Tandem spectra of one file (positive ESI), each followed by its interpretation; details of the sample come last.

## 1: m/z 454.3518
67.0542:161[C5H7+] 69.0698:307[C5H9+] 81.0697:313[C6H9+] 82.0649:128[C5H8N+] 83.0853:249[C6H11+] 91.0540:140[C7H7+] 93.0697:147[C7H9+] 94.0649:169[C6H8N+] 95.0853:315[C7H11+] 107.0854:140[C8H11+] 109.1009:180[C8H13+] 126.0911:258[C7H12NO+] 138.0911:999[C8H12NO+] 156.1017:218[C8H14NO2+] 177.0880:238 207.0988:178 388.3207:184[C25H42NO2+ (CH6O3 lost)] 436.3407:178[C26H46NO4+ (H2O lost)]
Result: Ion formula C26H48NO5+; adduct and structure open. It comes off at 6.7 min.

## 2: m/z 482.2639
134.0962:999[C9H12N+] 135.0996:45 205.1332:111[C12H17N2O+] 233.1280:108[C13H17N2O2+] 482.2637:49[C27H36N3O5+ (precursor)]
Result: Ion formula C27H36N3O5+; adduct and structure open. Class: Carboxylic acids and derivatives. It comes off at 4.7 min.

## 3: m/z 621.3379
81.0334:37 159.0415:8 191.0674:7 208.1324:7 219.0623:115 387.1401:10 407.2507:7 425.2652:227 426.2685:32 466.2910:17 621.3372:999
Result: Unassigned. It comes off at 6.3 min.

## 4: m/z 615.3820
163.0722:43 177.0879:227 207.0984:239 208.1017:11 239.1246:28 253.1401:31 269.1349:31 283.1507:109 284.1521:8 301.1613:31 315.1770:9 587.3876:70[C29H52N6NaO5+ (CO lost)] 588.3898:13 615.3817:999[C30H52N6NaO6+ (precursor)]
Result: Likely formula C30H52N6O6 ([M+Na]+, ion C30H52N6NaO6+). Another ion of the same compound would help confirm this. It comes off at 5.0 min.

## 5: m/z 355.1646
107.0489:45[C7H7O+] 121.0645:999[C8H9O+] 122.0676:44 127.0499:42[C5H7N2O2+] 136.0755:151[C8H10NO+] 150.0910:65[C9H12NO+] 161.0594:49[C10H9O2+] 164.1066:419[C10H14NO+] 192.1015:31 327.1695:109[C19H23N2O3+ (CO lost)] 355.1643:427[C20H23N2O4+ (precursor)]
Result: Ion formula C20H23N2O4+; adduct and structure open. Class: Carboxylic acids and derivatives. It comes off at 5.4 min.

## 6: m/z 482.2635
134.0961:999[C9H12N+] 135.0995:54 205.1331:110[C12H17N2O+] 233.1279:103[C13H17N2O2+] 482.2603:55[C27H36N3O5+ (precursor)]
Result: Ion formula C27H36N3O5+; adduct and structure open. It comes off at 6.9 min.

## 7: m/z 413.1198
80.0230:8 81.0697:6[C6H9+] 95.0852:6[C7H11+] 107.0852:6[C8H11+] 121.0281:7[C7H5O2+] 121.1008:5[C9H13+] 133.0644:7[C9H9O+] 161.0205:121[C7H6NaO3+] 182.1173:7 201.0517:6[C10H10NaO3+] 214.1072:12 217.0466:59[C10H10NaO4+] 219.0623:45[C10H12NaO4+] 235.0570:9[C10H12NaO5+] 253.1940:18 271.2049:6 311.0873:21[C16H16NaO5+] 413.1195:999[C20H22NaO8+ (precursor)]
Result: Likely formula C20H22O8 ([M+Na]+, ion C20H22NaO8+). It comes off at 4.7 min.

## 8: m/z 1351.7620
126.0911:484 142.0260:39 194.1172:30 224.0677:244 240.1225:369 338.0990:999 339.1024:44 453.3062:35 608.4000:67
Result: Not annotated. It comes off at 5.9 min.

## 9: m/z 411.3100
67.0542:498[C5H7+] 79.0541:329[C6H7+] 81.0334:604[C5H5O+] 81.0698:987[C6H9+] 93.0698:562[C7H9+] 95.0854:999[C7H11+] 97.0647:426[C6H9O+] 105.0697:308[C8H9+] 107.0852:354[C8H11+] 109.1011:686[C8H13+] 119.0853:309[C9H11+] 121.1010:529[C9H13+] 123.1165:611[C9H15+] 135.1166:402[C10H15+] 147.1164:324[C11H15+] 214.1071:420 269.1896:558 393.2771:331
Result: Ion formula C24H43O5+; adduct and structure open. It comes off at 5.5 min.

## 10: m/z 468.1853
67.0542:125[C5H7+] 79.0541:251[C6H7+] 91.0541:268[C7H7+] 93.0333:134[C6H5O+] 93.0697:259[C7H9+] 95.0490:450[C6H7O+] 95.0853:218[C7H11+] 99.0439:411[C5H7O2+] 105.0697:403[C8H9+] 119.0489:999[C8H7O+] 120.0806:117 121.0282:472[C7H5O2+] 123.0802:458[C8H11O+] 133.0645:338[C9H9O+] 135.0438:120[C8H7O2+] 137.0595:160[C8H9O2+] 179.0699:201[C10H11O3+] 195.0648:232[C10H11O4+]
Result: Likely formula C22H26O10 ([M+NH4]+, ion C22H30NO10+). It comes off at 4.7 min.

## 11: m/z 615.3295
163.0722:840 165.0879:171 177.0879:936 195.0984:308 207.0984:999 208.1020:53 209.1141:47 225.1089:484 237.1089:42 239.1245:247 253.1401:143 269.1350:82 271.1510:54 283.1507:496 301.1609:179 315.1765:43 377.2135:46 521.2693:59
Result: Unknown. It comes off at 4.9 min.

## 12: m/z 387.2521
67.0542:495[C5H7+] 81.0697:874[C6H9+] 93.0697:604[C7H9+] 95.0853:999[C7H11+] 107.0853:607[C8H11+] 109.1010:532[C8H13+] 119.0853:381[C9H11+] 121.1009:579[C9H13+] 133.1009:388[C10H13+] 135.0438:886[C8H7O2+] 135.1166:489[C10H15+] 139.0387:582 145.1009:403[C11H13+] 147.1165:379[C11H15+] 153.0543:518 368.2655:578 369.2414:651 387.2476:906
Result: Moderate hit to Bufalin, CC12CCC(O)CC1CCC1C2CCC2(C)C(c3ccc(=O)oc3)CCC12O; C24H34O4 as [M+H]+. The formula is firmer than the structure. It comes off at 4.9 min.

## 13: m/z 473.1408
69.0699:48[C5H9+] 71.0491:87[C4H7O+] 81.0697:65[C6H9+] 83.0854:72[C6H11+] 95.0853:69[C7H11+] 107.0853:54[C8H11+] 109.0646:50[C7H9O+] 111.0803:81[C7H11O+] 121.1012:53[C9H13+] 127.0750:47[C7H11O2+] 161.0205:94[C7H6NaO3+] 189.0908:46[C12H13O2+] 329.2104:78 371.1093:40[C18H20NaO7+] 376.0468:46 413.1198:198[C20H22NaO8+ (C2H4O2 lost)] 455.2796:45 473.1407:999[C22H26NaO10+ (precursor)]
Result: Likely formula C22H26O10 ([M+Na]+, ion C22H26NaO10+). It comes off at 4.8 min.

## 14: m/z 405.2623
67.0543:460[C5H7+] 81.0698:877[C6H9+] 93.0697:459[C7H9+] 95.0489:255 95.0854:999[C7H11+] 105.0698:315[C8H9+] 107.0853:521[C8H11+] 109.1010:526[C8H13+] 119.0853:365[C9H11+] 121.1009:546[C9H13+] 133.1010:361[C10H13+] 135.1167:445[C10H15+] 139.0387:509 145.1008:319[C11H13+] 341.2467:269 369.2408:603[C24H33O3+ (2 H2O lost)] 387.2505:580 405.2673:285[C24H37O5+ (precursor)]
Result: Level 3: related to the [M+H]+ ion of Bufalin, CC12CCC(O)CC1CCC1C2CCC2(C)C(c3ccc(=O)oc3)CCC12O, with +H2O (+18.0106 Da). Ion formula C24H37O5+. Treat the relationship as a lead only. It comes off at 4.9 min.

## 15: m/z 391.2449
57.0701:79[C4H9+] 67.0542:53[C5H7+] 69.0698:40[C5H9+] 71.0854:118[C5H11+] 81.0697:125[C6H9+] 93.0697:42[C7H9+] 95.0853:156[C7H11+] 107.0853:55[C8H11+] 109.1009:84[C8H13+] 121.1009:62[C9H13+] 123.1164:41[C9H15+] 135.1165:70[C10H15+] 149.0230:769[C8H5O3+] 149.1322:40[C11H17+] 167.0335:93[C8H7O4+] 177.0880:51[C9H14NaO2+] 373.2717:58 391.2443:999[C21H36NaO5+ (precursor)]
Result: Likely formula C21H36O5 ([M+Na]+, ion C21H36NaO5+). It comes off at 6.2 min.

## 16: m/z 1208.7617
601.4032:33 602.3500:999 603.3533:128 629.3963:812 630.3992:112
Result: No annotation. It comes off at 5.2 min.

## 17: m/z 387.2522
67.0542:245[C5H7+] 81.0697:749[C6H9+] 93.0697:339[C7H9+] 95.0853:813[C7H11+] 107.0853:434[C8H11+] 109.1010:579[C8H13+] 119.0853:312[C9H11+] 121.1009:445[C9H13+] 123.1165:443[C9H15+] 133.1009:286[C10H13+] 135.1165:390[C10H15+] 145.1008:265[C11H13+] 147.1165:280[C11H15+] 149.1321:326[C11H17+] 159.1164:295[C12H15+] 369.2414:999[C24H33O3+ (H2O lost)] 369.2796:563 387.2522:529[C24H35O4+ (precursor)]
Result: Ion formula C24H35O4+; adduct and structure open. It comes off at 5.4 min.

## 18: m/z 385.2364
81.0697:442[C6H9+] 93.0697:253[C7H9+] 95.0854:514[C7H11+] 105.0697:179[C8H9+] 107.0853:291[C8H11+] 109.1009:204[C8H13+] 119.0854:214[C9H11+] 121.1010:250[C9H13+] 123.0801:183[C8H11O+] 133.1010:201[C10H13+] 135.1166:178[C10H15+] 145.1010:197[C11H13+] 147.1166:165[C11H15+] 159.1164:168[C12H15+] 271.1324:970[C17H19O3+] 367.2254:999[C24H31O3+ (H2O lost)] 367.2636:219 385.2344:227[C24H33O4+ (precursor)]
Result: Ion formula C24H33O4+; adduct and structure open. It comes off at 5.1 min.

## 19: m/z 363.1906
69.0698:141[C5H9+] 86.0598:143[C4H8NO+] 95.0489:86[C6H7O+] 113.0595:101[C6H9O2+] 114.0547:132[C5H8NO2+] 123.0437:121[C7H7O2+] 136.0755:857[C8H10NO+] 147.0438:86[C9H7O2+] 148.0388:133[C8H6NO2+] 163.0723:376 165.0543:999[C9H9O3+] 177.0879:269 182.0809:780[C9H12NO3+] 194.0444:104[C9H8NO4+] 204.1378:222[C13H18NO+] 207.0984:319 250.1432:237[C14H20NO3+] 269.1350:123
Result: Likely formula C19H26N2O5 ([M+H]+, ion C19H27N2O5+). Class: Carboxylic acids and derivatives. It comes off at 4.5 min.
Chance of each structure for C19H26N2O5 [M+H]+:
CC(=O)NC(C)C(=O)NC(Cc1ccc(OCC=C(C)C)cc1)C(=O)O (in silico), p=21%
none of these, p=79%

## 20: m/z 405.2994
81.0697:489[C6H9+] 93.0697:400[C7H9+] 95.0853:653[C7H11+] 107.0853:457[C8H11+] 109.1010:411[C8H13+] 111.0802:479[C7H11O+] 119.0854:364[C9H11+] 121.1010:498[C9H13+] 133.1009:453[C10H13+] 135.1164:405[C10H15+] 147.1164:454[C11H15+] 151.1113:285[C10H15O+] 159.1166:358[C12H15+] 177.0881:388 357.2777:388 369.2786:538[C25H37O2+ (2 H2O lost)] 387.2899:905[C25H39O3+ (H2O lost)] 405.2982:999[C25H41O4+ (precursor)]
Result: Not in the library, but it fragments like 9-acetyl-17-hydroxy-10,14-dimethyl-20-oxahexacyclo[11.9.0.0<2,10>.0<4,9>.0<14, 19>.0<19,21>]docosane (CC(=O)C12CCCCC1CC1C3CC4OC45CC(O)CCC5(C)C3CCC12C) offset by +18.0106 = +H2O. That gives C25H41O4+. The scaffold is a hypothesis. It comes off at 4.7 min.

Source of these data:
Species: Alternaria
Mass spectrometer: Q Exactive
Preparation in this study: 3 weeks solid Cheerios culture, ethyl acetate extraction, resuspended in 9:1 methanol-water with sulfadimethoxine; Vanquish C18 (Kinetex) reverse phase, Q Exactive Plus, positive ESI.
Time: 3 weeks
Method: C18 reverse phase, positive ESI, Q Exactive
Extract: ethyl acetate
Material: fungal culture extract
Title: Chemical and Genetic Fungal Diversity
Repository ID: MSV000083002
